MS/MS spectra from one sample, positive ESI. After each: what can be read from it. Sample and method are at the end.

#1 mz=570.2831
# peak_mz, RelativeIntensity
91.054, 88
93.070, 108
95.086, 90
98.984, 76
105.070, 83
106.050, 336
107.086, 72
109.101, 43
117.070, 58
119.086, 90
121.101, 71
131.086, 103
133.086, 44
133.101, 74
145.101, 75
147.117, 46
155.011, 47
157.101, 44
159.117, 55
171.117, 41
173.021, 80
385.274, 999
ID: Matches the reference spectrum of LPS 22:6: C28H44NO9P, ion [M+H]+. Belongs to lysophosphatidylserine. Retention time: 10.9 min.
Assigned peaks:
  91.054 C7H7+
  93.070 C7H9+
  95.086 C7H11+
  98.984 H4O4P+
  105.070 C8H9+
  106.050 C3H8NO3+
  107.086 C8H11+
  109.101 C8H13+
  117.070 C9H9+
  119.086 C9H11+
  121.101 C9H13+
  131.086 C10H11+
  133.101 C10H13+
  145.101 C11H13+
  147.117 C11H15+
  155.011 C3H8O5P+
  157.101 C12H13+
  159.117 C12H15+
  171.117 C13H15+
  173.021 C3H10O6P+

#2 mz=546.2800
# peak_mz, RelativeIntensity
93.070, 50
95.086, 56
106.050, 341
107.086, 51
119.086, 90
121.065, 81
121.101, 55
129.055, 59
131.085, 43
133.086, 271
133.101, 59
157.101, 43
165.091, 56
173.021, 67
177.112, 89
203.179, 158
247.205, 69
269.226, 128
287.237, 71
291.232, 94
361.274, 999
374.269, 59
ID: [M+H]+ of LPS 20:4, C26H44NO9P. Retention time: 10.9 min.
Assigned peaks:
  93.070 C7H9+
  95.086 C7H11+
  106.050 C3H8NO3+
  107.086 C8H11+
  119.086 C9H11+
  121.065 C8H9O+
  121.101 C9H13+
  129.055 C6H9O3+
  131.085 C10H11+
  133.086 C6H13O3+
  133.101 C10H13+
  157.101 C12H13+
  165.091 C10H13O2+
  173.021 C3H10O6P+
  177.112 C8H17O4+
  203.179 C15H23+
  247.205 C17H27O+
  269.226 C20H29+
  287.237 C20H31O+
  291.232 C19H31O2+
  361.274 C23H37O3+ (C3H8NO6P lost)
  374.269 C23H36NO3+ (C3H9O6P lost)

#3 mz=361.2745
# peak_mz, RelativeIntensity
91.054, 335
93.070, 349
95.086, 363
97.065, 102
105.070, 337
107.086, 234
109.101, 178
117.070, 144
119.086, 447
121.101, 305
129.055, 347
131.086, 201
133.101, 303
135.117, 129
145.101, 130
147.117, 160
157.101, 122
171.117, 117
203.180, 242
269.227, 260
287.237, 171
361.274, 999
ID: Ion formula C23H37O3+; adduct and structure open. Retention time: 10.9 min.
Assigned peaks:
  91.054 C7H7+
  93.070 C7H9+
  95.086 C7H11+
  97.065 C6H9O+
  105.070 C8H9+
  107.086 C8H11+
  109.101 C8H13+
  117.070 C9H9+
  119.086 C9H11+
  121.101 C9H13+
  129.055 C6H9O3+
  131.086 C10H11+
  133.101 C10H13+
  135.117 C10H15+
  145.101 C11H13+
  147.117 C11H15+
  157.101 C12H13+
  171.117 C13H15+ (C10H22O3 lost)
  203.180 C15H23+ (C8H14O3 lost)
  269.227 C20H29+ (C3H8O3 lost)
  287.237 C20H31O+ (C3H6O2 lost)
  361.274 C23H37O3+ (precursor)

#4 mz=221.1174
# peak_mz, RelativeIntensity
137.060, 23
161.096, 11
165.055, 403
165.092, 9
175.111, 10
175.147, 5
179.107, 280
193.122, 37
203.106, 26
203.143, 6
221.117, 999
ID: Ion formula C13H17O3+; adduct and structure open. Retention time: 11.4 min.
Assigned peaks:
  137.060 C8H9O2+ (C5H8O lost)
  165.055 C9H9O3+ (C4H8 lost)
  179.107 C11H15O2+ (C2H2O lost)
  193.122 C12H17O2+ (CO lost)
  203.106 C13H15O2+ (H2O lost)
  221.117 C13H17O3+ (precursor)

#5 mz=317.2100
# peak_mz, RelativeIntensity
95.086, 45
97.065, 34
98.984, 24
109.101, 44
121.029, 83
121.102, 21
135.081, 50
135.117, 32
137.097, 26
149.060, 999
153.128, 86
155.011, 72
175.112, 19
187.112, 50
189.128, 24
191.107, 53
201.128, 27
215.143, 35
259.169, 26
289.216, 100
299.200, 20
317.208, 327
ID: Ion formula C20H29O3+; adduct and structure open. Retention time: 11.7 min.
Assigned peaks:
  95.086 C7H11+
  109.101 C8H13+
  121.029 C7H5O2+ (C13H24O lost)
  135.081 C9H11O+ (C11H18O2 lost)
  149.060 C9H9O2+ (C11H20O lost)
  153.128 C10H17O+ (C10H12O2 lost)
  187.112 C13H15O+ (C7H14O2 lost)
  191.107 C12H15O2+ (C8H14O lost)
  289.216 C19H29O2+ (CO lost)
  317.208 C20H29O3+ (precursor)

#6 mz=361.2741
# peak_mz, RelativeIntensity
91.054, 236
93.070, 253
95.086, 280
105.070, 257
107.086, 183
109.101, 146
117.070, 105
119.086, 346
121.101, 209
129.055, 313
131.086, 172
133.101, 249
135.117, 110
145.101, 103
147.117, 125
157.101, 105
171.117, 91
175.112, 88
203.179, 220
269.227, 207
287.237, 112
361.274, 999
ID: Ion formula C23H37O3+; adduct and structure open. Retention time: 12.0 min.
Assigned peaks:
  91.054 C7H7+
  93.070 C7H9+
  95.086 C7H11+
  105.070 C8H9+
  107.086 C8H11+
  109.101 C8H13+
  117.070 C9H9+
  119.086 C9H11+
  121.101 C9H13+
  129.055 C6H9O3+
  131.086 C10H11+
  133.101 C10H13+
  135.117 C10H15+
  145.101 C11H13+
  147.117 C11H15+
  157.101 C12H13+
  171.117 C13H15+ (C10H22O3 lost)
  175.112 C12H15O+ (C11H22O2 lost)
  203.179 C15H23+ (C8H14O3 lost)
  269.227 C20H29+ (C3H8O3 lost)
  287.237 C20H31O+ (C3H6O2 lost)
  361.274 C23H37O3+ (precursor)

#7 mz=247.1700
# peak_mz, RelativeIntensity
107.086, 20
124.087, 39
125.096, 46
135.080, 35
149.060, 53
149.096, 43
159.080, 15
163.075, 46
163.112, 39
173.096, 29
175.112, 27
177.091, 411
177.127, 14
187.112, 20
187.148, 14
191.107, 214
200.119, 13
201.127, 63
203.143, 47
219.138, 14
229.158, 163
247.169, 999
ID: Ion formula C16H23O2+; adduct and structure open. Retention time: 12.5 min.
Assigned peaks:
  107.086 C8H11+ (C8H12O2 lost)
  125.096 C8H13O+ (C8H10O lost)
  135.080 C9H11O+ (C7H12O lost)
  149.060 C9H9O2+ (C7H14 lost)
  149.096 C10H13O+ (C6H10O lost)
  163.075 C10H11O2+ (C6H12 lost)
  163.112 C11H15O+ (C5H8O lost)
  173.096 C12H13O+ (C4H10O lost)
  175.112 C12H15O+ (C4H8O lost)
  177.091 C11H13O2+ (C5H10 lost)
  187.112 C13H15O+ (C3H8O lost)
  191.107 C12H15O2+ (C4H8 lost)
  201.127 C14H17O+ (C2H6O lost)
  203.143 C14H19O+ (C2H4O lost)
  229.158 C16H21O+ (H2O lost)
  247.169 C16H23O2+ (precursor)

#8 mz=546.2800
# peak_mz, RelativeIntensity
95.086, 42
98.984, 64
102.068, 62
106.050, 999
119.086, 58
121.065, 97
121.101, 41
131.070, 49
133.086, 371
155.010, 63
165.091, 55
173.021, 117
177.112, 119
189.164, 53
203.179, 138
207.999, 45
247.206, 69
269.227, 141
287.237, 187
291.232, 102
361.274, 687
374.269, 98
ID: [M+H]+ of LPS 20:4, C26H44NO9P. Retention time: 13.0 min.
Assigned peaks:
  95.086 C7H11+
  98.984 H4O4P+
  106.050 C3H8NO3+
  119.086 C9H11+
  121.065 C8H9O+
  121.101 C9H13+
  131.070 C6H11O3+
  133.086 C6H13O3+
  155.010 C3H8O5P+
  165.091 C10H13O2+
  173.021 C3H10O6P+
  177.112 C8H17O4+
  189.164 C14H21+
  203.179 C15H23+
  207.999 C5H7NO6P+
  247.206 C17H27O+
  269.227 C20H29+
  287.237 C20H31O+
  291.232 C19H31O2+
  361.274 C23H37O3+ (C3H8NO6P lost)
  374.269 C23H36NO3+ (C3H9O6P lost)

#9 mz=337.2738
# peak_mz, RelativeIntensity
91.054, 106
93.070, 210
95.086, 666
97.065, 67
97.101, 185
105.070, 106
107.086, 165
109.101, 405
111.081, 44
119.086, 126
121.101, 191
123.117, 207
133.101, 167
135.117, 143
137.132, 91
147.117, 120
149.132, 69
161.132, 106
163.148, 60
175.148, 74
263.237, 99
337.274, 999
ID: Ion formula C21H37O3+; adduct and structure open. Retention time: 13.1 min.
Assigned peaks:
  91.054 C7H7+
  93.070 C7H9+
  95.086 C7H11+
  97.065 C6H9O+
  97.101 C7H13+
  105.070 C8H9+
  107.086 C8H11+
  109.101 C8H13+
  111.081 C7H11O+
  119.086 C9H11+
  121.101 C9H13+
  123.117 C9H15+
  133.101 C10H13+
  135.117 C10H15+
  137.132 C10H17+
  147.117 C11H15+ (C10H22O3 lost)
  149.132 C11H17+ (C10H20O3 lost)
  161.132 C12H17+ (C9H20O3 lost)
  163.148 C12H19+ (C9H18O3 lost)
  175.148 C13H19+ (C8H18O3 lost)
  263.237 C18H31O+ (C3H6O2 lost)
  337.274 C21H37O3+ (precursor)

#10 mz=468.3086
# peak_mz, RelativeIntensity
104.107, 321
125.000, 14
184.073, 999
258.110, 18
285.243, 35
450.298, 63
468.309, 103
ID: Fragments are those of a lysophosphatidylcholine. Mass fits LPC 14:0, C22H46NO7P, as [M+H]+. Branching and the place of the chain on the backbone are not determined. Retention time: 13.5 min.
Assigned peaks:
  104.107 C5H14NO+
  184.073 C5H15NO4P+
  450.298 C22H45NO6P+ (H2O lost)
  468.309 C22H47NO7P+ (precursor)

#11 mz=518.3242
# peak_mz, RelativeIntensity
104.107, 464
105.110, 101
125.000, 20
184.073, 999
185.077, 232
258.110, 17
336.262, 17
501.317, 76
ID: lysophosphatidylcholine; LPC 18:3; C26H48NO7P; [M+H]+. Retention time: 14.3 min.
Assigned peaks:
  104.107 C5H14NO+
  184.073 C5H15NO4P+

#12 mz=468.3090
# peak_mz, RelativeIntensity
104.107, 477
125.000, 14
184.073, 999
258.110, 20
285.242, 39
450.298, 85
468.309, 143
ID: Fragments are those of a lysophosphatidylcholine. Mass fits LPC 14:0, C22H46NO7P, as [M+H]+. Retention time: 14.5 min.
Assigned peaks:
  104.107 C5H14NO+
  184.073 C5H15NO4P+
  450.298 C22H45NO6P+ (H2O lost)
  468.309 C22H47NO7P+ (precursor)

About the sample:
Species: Mus musculus; MERS coronavirus
Acquired on: LTQ Orbitrap Velos
Preparation in this study: MPLEx chloroform/methanol extraction of lung homogenate; lipid (organic) phase analysed by LC-MS/MS on an LTQ Orbitrap Velos, positive mode, HSS T3 column.
Time: day 2
Strain: C57BL/6J-hDPP4
Treatment: icMERS-CoV MA1 infection, 5x10^4 pfu
Dose: 5x10^4 pfu
Material: lung
Method: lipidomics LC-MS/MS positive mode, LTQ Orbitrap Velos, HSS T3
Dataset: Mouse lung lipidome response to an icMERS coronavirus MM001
